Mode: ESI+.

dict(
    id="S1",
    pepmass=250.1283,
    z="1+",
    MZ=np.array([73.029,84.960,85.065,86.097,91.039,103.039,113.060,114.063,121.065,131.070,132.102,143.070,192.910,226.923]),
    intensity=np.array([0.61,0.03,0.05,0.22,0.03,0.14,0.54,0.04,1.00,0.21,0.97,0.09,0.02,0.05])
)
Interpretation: The ion is C10H20NO6+. Estimated probability 0.96. Retention time: 97 s.
Assigned peaks: 73.029 C3H5O2+; 85.065 C5H9O+; 103.039 C4H7O3+; 113.060 C6H9O2+; 121.065 C8H9O+; 131.070 C6H11O3+; 143.070 C7H11O3+

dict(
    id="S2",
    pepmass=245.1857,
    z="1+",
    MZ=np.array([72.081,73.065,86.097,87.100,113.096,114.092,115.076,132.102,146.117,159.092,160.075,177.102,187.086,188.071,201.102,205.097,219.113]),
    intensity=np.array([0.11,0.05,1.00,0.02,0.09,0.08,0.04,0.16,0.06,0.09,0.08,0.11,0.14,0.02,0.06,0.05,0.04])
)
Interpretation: Likely formula C12H24N2O3 ([M+H]+, ion C12H25N2O3+). Likely class: Carboxylic acids and derivatives. Estimated probability 0.95. Retention time: 118 s.
Assigned peaks: 72.081 C4H10N+; 73.065 C4H9O+; 86.097 C5H12N+; 113.096 C7H13O+; 114.092 C6H12NO+; 132.102 C6H14NO2+; 146.117 C7H16NO2+ (loss of C5H9NO)
Ranked candidates for C12H24N2O3 [M+H]+: H-Leu-Ile-OH, CCC(C)C(NC(=O)C(N)CC(C)C)C(=O)O, p=0.14; other, p=0.86

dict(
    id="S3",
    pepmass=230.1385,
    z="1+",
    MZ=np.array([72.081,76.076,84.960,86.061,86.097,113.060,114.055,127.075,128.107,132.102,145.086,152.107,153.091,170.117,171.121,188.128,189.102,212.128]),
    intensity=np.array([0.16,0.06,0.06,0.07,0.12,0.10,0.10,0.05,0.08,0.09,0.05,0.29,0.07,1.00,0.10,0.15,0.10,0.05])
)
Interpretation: The ion is C11H20NO4+. Estimated probability 1.00. Retention time: 76 s.
Assigned peaks: 72.081 C4H10N+; 76.076 C3H10NO+; 86.061 C4H8NO+; 86.097 C5H12N+; 113.060 C6H9O2+; 114.055 C5H8NO2+; 127.075 C7H11O2+; 128.107 C7H14NO+; 132.102 C6H14NO2+ (loss of C5H6O2); 145.086 C7H13O3+ (loss of C4H7NO); 152.107 C9H14NO+ (loss of C2H6O3); 153.091 C9H13O2+ (loss of C2H7NO2); 170.117 C9H16NO2+ (loss of C2H4O2); 188.128 C9H18NO3+ (loss of C2H2O); 212.128 C11H18NO3+ (loss of H2O)

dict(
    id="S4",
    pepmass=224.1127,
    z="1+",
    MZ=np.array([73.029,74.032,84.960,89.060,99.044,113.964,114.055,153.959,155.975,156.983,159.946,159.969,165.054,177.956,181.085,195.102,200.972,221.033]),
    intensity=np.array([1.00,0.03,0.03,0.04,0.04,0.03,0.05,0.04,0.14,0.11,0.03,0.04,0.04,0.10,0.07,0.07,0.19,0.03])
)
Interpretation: Likely formula C8H14O6 ([M+NH4]+, ion C8H18NO6+). Estimated probability 0.91. Retention time: 78 s.
Assigned peaks: 73.029 C3H5O2+
Ranked candidates for C8H14O6 [M+NH4]+: 2-[2-(2-formyloxyethoxy)ethoxy]ethyl formate, O=COCCOCCOCCOC=O, p=0.18; 2-[2-(1,3-dioxolan-2-yloxy)ethoxy]-1,3-dioxolane, C1COC(OCCOC2OCCO2)O1, p=0.07; other, p=0.75

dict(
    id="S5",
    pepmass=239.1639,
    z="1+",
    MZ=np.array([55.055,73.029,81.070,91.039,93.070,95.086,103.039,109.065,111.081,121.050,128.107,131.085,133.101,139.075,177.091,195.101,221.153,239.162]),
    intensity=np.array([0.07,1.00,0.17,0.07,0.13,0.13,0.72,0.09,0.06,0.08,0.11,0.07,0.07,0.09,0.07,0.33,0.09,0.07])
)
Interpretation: The ion is C14H23O3+. Estimated probability 0.99. Retention time: 65 s.
Assigned peaks: 55.055 C4H7+; 73.029 C3H5O2+; 81.070 C6H9+; 91.039 C3H7O3+; 93.070 C7H9+; 95.086 C7H11+; 103.039 C4H7O3+; 109.065 C7H9O+; 111.081 C7H11O+; 131.085 C10H11+; 133.101 C10H13+; 139.075 C8H11O2+; 177.091 C11H13O2+ (loss of C3H10O); 195.101 C11H15O3+ (loss of C3H8); 221.153 C14H21O2+ (loss of H2O); 239.162 precursor

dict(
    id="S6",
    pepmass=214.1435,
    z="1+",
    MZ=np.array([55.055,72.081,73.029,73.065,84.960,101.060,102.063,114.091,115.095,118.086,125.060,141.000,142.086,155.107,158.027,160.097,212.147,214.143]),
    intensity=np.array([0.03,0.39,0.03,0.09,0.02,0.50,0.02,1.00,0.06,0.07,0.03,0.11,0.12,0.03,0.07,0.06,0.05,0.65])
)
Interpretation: The ion is C11H20NO3+. Estimated probability 0.95. Retention time: 116 s.
Assigned peaks: 72.081 C4H10N+; 73.065 C4H9O+; 101.060 C5H9O2+; 114.091 C6H12NO+; 118.086 C5H12NO2+ (loss of C6H8O); 142.086 C7H12NO2+ (loss of C4H8O); 160.097 C7H14NO3+ (loss of C4H6); 214.143 precursor

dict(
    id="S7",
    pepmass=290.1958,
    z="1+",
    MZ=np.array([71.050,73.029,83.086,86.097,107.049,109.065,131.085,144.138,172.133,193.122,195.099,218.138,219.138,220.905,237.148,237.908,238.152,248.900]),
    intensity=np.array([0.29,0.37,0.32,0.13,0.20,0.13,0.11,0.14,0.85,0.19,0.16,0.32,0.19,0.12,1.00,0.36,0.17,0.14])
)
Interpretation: The ion is C14H28NO5+. Estimated probability 0.91. Retention time: 70 s.
Assigned peaks: 71.050 C4H7O+; 73.029 C3H5O2+; 83.086 C6H11+; 107.049 C7H7O+; 109.065 C7H9O+; 131.085 C10H11+; 172.133 C9H18NO2+; 193.122 C12H17O2+ (loss of C2H11NO3); 218.138 C10H20NO4+ (loss of C4H8O); 219.138 C14H19O2+ (loss of H9NO3); 237.148 C14H21O3+ (loss of 2 H2O + NH3)

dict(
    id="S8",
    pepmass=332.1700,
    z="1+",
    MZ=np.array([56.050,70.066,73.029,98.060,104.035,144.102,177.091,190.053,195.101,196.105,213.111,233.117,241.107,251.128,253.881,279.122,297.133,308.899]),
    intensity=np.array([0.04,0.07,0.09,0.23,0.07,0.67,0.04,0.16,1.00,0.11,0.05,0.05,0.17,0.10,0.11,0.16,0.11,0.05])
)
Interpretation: The ion is C15H26NO7+. Estimated probability 0.97. Retention time: 68 s.
Assigned peaks: 73.029 C3H5O2+; 195.101 C11H15O3+; 233.117 C14H17O3+ (loss of CH9NO4); 241.107 C12H17O5+ (loss of C3H9NO2); 251.128 C14H19O4+ (loss of CH7NO3); 279.122 C15H19O5+ (loss of 2 H2O + NH3)

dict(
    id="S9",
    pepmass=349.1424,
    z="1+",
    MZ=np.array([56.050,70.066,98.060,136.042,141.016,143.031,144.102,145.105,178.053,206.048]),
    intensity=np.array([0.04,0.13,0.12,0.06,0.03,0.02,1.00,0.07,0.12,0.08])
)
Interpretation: Likely formula C14H24N2O6S ([M+H]+, ion C14H25N2O6S+). Estimated probability 0.95. Retention time: 104 s.
Assigned peaks: 70.066 C4H8N+; 98.060 C5H8NO+; 136.042 C4H10NO2S+; 144.102 C7H14NO2+; 206.048 C7H12NO4S+

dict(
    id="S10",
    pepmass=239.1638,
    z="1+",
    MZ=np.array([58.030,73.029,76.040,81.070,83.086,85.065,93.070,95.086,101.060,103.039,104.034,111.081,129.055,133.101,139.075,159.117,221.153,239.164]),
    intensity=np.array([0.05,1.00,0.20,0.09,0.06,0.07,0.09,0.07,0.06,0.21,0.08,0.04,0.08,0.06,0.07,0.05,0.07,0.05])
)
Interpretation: The ion is C14H23O3+. Estimated probability 0.99. Retention time: 114 s.
Assigned peaks: 73.029 C3H5O2+; 81.070 C6H9+; 83.086 C6H11+; 85.065 C5H9O+; 93.070 C7H9+; 95.086 C7H11+; 101.060 C5H9O2+; 103.039 C4H7O3+; 111.081 C7H11O+; 129.055 C6H9O3+; 133.101 C10H13+; 139.075 C8H11O2+; 159.117 C12H15+ (loss of C2H8O3); 221.153 C14H21O2+ (loss of H2O); 239.164 precursor

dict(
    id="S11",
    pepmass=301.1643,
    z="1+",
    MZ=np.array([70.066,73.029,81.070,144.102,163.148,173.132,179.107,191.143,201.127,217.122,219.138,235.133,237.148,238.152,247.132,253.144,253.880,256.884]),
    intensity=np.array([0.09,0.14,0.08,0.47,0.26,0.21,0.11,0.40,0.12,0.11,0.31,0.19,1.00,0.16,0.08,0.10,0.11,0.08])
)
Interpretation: Likely formula C15H24O6 ([M+H]+, ion C15H25O6+). Estimated probability 0.95. Retention time: 63 s.
Assigned peaks: 73.029 C3H5O2+; 81.070 C6H9+; 163.148 C12H19+; 173.132 C13H17+; 179.107 C11H15O2+; 191.143 C13H19O+; 201.127 C14H17O+; 217.122 C14H17O2+ (loss of CH8O4); 219.138 C14H19O2+ (loss of CH6O4); 235.133 C14H19O3+ (loss of CH6O3); 237.148 C14H21O3+ (loss of CH2O2 + H2O); 253.144 C14H21O4+ (loss of CH4O2)

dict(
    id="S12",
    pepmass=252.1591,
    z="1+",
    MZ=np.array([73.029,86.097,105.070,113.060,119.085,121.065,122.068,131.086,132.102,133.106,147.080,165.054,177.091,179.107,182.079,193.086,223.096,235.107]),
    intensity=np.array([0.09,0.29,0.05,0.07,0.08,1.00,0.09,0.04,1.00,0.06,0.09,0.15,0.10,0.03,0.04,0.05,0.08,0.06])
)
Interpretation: Likely formula C14H21NO3 ([M+H]+, ion C14H22NO3+). Likely class: Carboxylic acids and derivatives. Estimated probability 0.95. Retention time: 120 s.
Assigned peaks: 73.029 C3H5O2+; 86.097 C5H12N+; 105.070 C8H9+; 113.060 C6H9O2+; 119.085 C9H11+; 121.065 C8H9O+; 131.086 C10H11+; 132.102 C6H14NO2+; 147.080 C10H11O+; 165.054 C9H9O3+ (loss of C5H13N); 177.091 C11H13O2+ (loss of C3H9NO); 193.086 C11H13O3+ (loss of C3H9N)

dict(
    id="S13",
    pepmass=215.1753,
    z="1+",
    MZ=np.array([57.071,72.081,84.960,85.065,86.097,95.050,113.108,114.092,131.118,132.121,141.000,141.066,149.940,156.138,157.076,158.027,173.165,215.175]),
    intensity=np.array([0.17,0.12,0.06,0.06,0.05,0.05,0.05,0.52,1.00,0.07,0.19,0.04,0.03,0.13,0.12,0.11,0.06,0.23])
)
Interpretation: Likely formula C11H22N2O2 ([M+H]+, ion C11H23N2O2+). Estimated probability 0.92. Retention time: 74 s.
Assigned peaks: 57.071 C4H9+; 72.081 C4H10N+; 85.065 C5H9O+; 86.097 C5H12N+; 95.050 C6H7O+; 113.108 C6H13N2+; 114.092 C6H12NO+; 131.118 C6H15N2O+ (loss of C5H8O); 156.138 C9H18NO+ (loss of C2H5NO); 173.165 C9H21N2O+ (loss of C2H2O); 215.175 precursor

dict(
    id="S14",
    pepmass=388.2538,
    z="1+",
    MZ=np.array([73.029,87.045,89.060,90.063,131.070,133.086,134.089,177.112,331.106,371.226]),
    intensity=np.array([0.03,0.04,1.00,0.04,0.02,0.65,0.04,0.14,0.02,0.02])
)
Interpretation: Best structure, with high confidence: Octaethylene glycol, OCCOCCOCCOCCOCCOCCOCCOCCO (C16H34O9, [M+NH4]+). Likely class: Organooxygen compounds. Estimated probability 0.90. Retention time: 61 s.
Assigned peaks: 87.045 C4H7O2+; 89.060 C4H9O2+; 133.086 C6H13O3+; 177.112 C8H17O4+
Ranked candidates for C16H34O9 [M+NH4]+: Octaethylene glycol, OCCOCCOCCOCCOCCOCCOCCOCCO, p=0.90; other, p=0.10

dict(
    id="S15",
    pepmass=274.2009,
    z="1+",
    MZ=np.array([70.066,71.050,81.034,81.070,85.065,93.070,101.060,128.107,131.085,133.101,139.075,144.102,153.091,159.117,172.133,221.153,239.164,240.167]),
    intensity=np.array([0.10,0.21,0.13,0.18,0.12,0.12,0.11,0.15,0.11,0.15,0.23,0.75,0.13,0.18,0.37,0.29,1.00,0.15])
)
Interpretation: The ion is C14H28NO4+. Estimated probability 0.93. Retention time: 72 s.
Assigned peaks: 71.050 C4H7O+; 81.034 C5H5O+; 81.070 C6H9+; 85.065 C5H9O+; 93.070 C7H9+; 101.060 C5H9O2+; 131.085 C10H11+; 133.101 C10H13+; 139.075 C8H11O2+; 159.117 C12H15+; 172.133 C9H18NO2+; 221.153 C14H21O2+ (loss of 2 H2O + NH3); 239.164 C14H23O3+ (loss of H2O + NH3)

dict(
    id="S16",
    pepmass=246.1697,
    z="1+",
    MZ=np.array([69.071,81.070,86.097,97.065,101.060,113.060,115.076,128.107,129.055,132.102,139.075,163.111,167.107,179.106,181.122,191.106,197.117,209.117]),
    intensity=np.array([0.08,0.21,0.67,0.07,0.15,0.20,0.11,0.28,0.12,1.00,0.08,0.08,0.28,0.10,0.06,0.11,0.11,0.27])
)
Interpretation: The ion is C12H24NO4+. Estimated probability 0.99. Retention time: 80 s.
Assigned peaks: 69.071 C5H9+; 81.070 C6H9+; 86.097 C5H12N+; 97.065 C6H9O+; 101.060 C5H9O2+; 113.060 C6H9O2+; 115.076 C6H11O2+; 128.107 C7H14NO+; 129.055 C6H9O3+; 132.102 C6H14NO2+; 163.111 C11H15O+ (loss of CH9NO3); 167.107 C10H15O2+ (loss of C2H9NO2); 179.106 C11H15O2+ (loss of CH9NO2); 181.122 C11H17O2+ (loss of CH7NO2); 197.117 C11H17O3+ (loss of CH7NO)

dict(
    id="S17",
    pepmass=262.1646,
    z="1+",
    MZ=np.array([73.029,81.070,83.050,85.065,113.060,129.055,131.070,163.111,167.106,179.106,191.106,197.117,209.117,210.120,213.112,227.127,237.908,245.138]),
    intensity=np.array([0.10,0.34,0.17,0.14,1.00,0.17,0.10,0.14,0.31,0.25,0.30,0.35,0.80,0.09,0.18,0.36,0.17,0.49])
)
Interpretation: Likely formula C12H20O5 ([M+NH4]+, ion C12H24NO5+). Estimated probability 0.99. Retention time: 66 s.
Assigned peaks: 73.029 C3H5O2+; 81.070 C6H9+; 83.050 C5H7O+; 85.065 C5H9O+; 113.060 C6H9O2+; 129.055 C6H9O3+; 131.070 C6H11O3+; 163.111 C11H15O+ (loss of CH9NO4); 167.106 C10H15O2+ (loss of C2H9NO3); 179.106 C11H15O2+ (loss of CH9NO3); 191.106 C12H15O2+ (loss of H9NO3); 197.117 C11H17O3+ (loss of CH7NO2); 209.117 C12H17O3+ (loss of 2 H2O + NH3); 213.112 C11H17O4+ (loss of CH7NO); 227.127 C12H19O4+ (loss of H2O + NH3); 245.138 C12H21O5+ (loss of NH3)

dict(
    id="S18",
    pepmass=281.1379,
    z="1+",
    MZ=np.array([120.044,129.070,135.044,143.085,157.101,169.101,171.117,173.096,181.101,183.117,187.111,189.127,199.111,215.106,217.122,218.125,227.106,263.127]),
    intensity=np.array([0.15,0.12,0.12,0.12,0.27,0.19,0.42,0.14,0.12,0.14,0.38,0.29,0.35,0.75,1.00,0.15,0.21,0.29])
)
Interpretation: Likely formula C15H20O5 ([M+H]+, ion C15H21O5+). Estimated probability 0.94. Retention time: 120 s.
Assigned peaks: 129.070 C10H9+; 135.044 C8H7O2+; 143.085 C11H11+; 157.101 C12H13+; 169.101 C13H13+; 171.117 C13H15+; 173.096 C12H13O+; 181.101 C14H13+; 183.117 C14H15+ (loss of CH6O5); 187.111 C13H15O+ (loss of C2H6O4); 189.127 C13H17O+ (loss of C2H4O4); 199.111 C14H15O+ (loss of CH6O4); 215.106 C14H15O2+ (loss of CH6O3); 217.122 C14H17O2+ (loss of CH2O2 + H2O); 227.106 C15H15O2+ (loss of 3 H2O); 263.127 C15H19O4+ (loss of H2O)

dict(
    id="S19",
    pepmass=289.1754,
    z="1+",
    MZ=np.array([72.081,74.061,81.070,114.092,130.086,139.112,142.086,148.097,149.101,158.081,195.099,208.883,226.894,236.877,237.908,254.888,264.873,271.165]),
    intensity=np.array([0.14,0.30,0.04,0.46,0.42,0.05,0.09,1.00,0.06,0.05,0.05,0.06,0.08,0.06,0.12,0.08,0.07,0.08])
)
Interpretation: Likely formula C13H24N2O5 ([M+H]+, ion C13H25N2O5+). Likely class: Carboxylic acids and derivatives. Estimated probability 1.00. Retention time: 108 s.
Assigned peaks: 72.081 C4H10N+; 74.061 C3H8NO+; 81.070 C6H9+; 114.092 C6H12NO+; 130.086 C6H12NO2+; 139.112 C9H15O+; 142.086 C7H12NO2+; 148.097 C6H14NO3+; 158.081 C7H12NO3+

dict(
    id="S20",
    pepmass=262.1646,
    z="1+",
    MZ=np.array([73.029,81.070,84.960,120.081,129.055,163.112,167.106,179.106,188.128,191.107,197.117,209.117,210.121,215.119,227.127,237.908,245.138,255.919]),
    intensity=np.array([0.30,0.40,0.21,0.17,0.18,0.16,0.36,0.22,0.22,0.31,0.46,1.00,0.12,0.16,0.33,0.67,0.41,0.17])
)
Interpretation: The ion is C12H24NO5+. Estimated probability 1.00. Retention time: 89 s.
Assigned peaks: 73.029 C3H5O2+; 81.070 C6H9+; 129.055 C6H9O3+; 163.112 C11H15O+ (loss of CH9NO4); 167.106 C10H15O2+ (loss of C2H9NO3); 179.106 C11H15O2+ (loss of CH9NO3); 188.128 C9H18NO3+ (loss of C3H6O2); 191.107 C12H15O2+ (loss of H9NO3); 197.117 C11H17O3+ (loss of CH7NO2); 209.117 C12H17O3+ (loss of 2 H2O + NH3); 227.127 C12H19O4+ (loss of H2O + NH3); 245.138 C12H21O5+ (loss of NH3)

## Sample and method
The study covers: Alternaria sp. CIGOM4, Penicillium echinulatum CONTIG4, Biatriospora sp. CIGOM2, Penicillium sp. CIGOM10
MS platform: Q Exactive Plus
Sample: extract: methanol-chloroform 1:1, defatted with hexane; material: fungal solid rice culture extract
Study: SELECTED DEEP SEA SEDIMENT FUNGI CIGOM 20211012
Keywords: marine fungi, deep-sea sediments, metabolomics
